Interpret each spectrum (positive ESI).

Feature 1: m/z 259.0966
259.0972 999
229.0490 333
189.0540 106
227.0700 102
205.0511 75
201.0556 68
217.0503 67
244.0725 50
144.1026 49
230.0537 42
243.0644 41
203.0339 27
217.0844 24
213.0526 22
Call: C15H15O4+; most likely C15H14O4 as [M+H]+. No structure assigned. Likely class: Coumarins and derivatives. (p = 0.90). Retention 0.3 min.
Peak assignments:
189.0540 = C11H9O3+ loss of C4H6O
203.0339 = C11H7O4+ loss of C4H8
217.0503 = C12H9O4+ loss of C3H6
227.0700 = C14H11O3+ loss of CH4O
229.0490 = C13H9O4+ loss of C2H6
243.0644 = C14H11O4+ loss of CH4
244.0725 = C14H12O4+•
259.0972 = C15H15O4+ precursor
Structure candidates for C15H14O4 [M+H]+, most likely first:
Xanthoxyletin, COc1c2c(cc3oc(=O)ccc13)OC(C)(C)C=C2 (0.24)
5-Methoxyseselin, COc1cc2c(c3oc(=O)ccc13)C=CC(C)(C)O2 (0.07)
something else (0.69)

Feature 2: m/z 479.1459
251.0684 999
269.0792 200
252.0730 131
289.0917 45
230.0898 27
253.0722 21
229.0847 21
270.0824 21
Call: The ion is C28H24NaO6+. Likely class: Coumarins and derivatives. (p = 0.99). Retention 0.4 min.
Peak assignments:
251.0684 = C14H12NaO3+
269.0792 = C14H14NaO4+

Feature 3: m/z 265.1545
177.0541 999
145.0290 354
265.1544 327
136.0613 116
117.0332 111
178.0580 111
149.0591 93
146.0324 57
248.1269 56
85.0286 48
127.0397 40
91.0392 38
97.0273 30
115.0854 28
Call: Putatively Feruloylputrescine (C14H20N2O3, [M+H]+): C(CN)CCNC(=O)C=Cc1ccc(O)c(OC)c1. (Phenylpropanoids and polyketides / Cinnamic acids and derivatives). Retention 0.4 min.
Peak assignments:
117.0332 = C8H5O+ loss of C6H16N2O2
145.0290 = C9H5O2+ loss of C5H16N2O
149.0591 = C9H9O2+ loss of C5H12N2O
177.0541 = C10H9O3+ feruloyl acylium
265.1544 = C14H21N2O3+ precursor

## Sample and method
Species: Citrus sinensis
MS platform: maXis 4G
Preparation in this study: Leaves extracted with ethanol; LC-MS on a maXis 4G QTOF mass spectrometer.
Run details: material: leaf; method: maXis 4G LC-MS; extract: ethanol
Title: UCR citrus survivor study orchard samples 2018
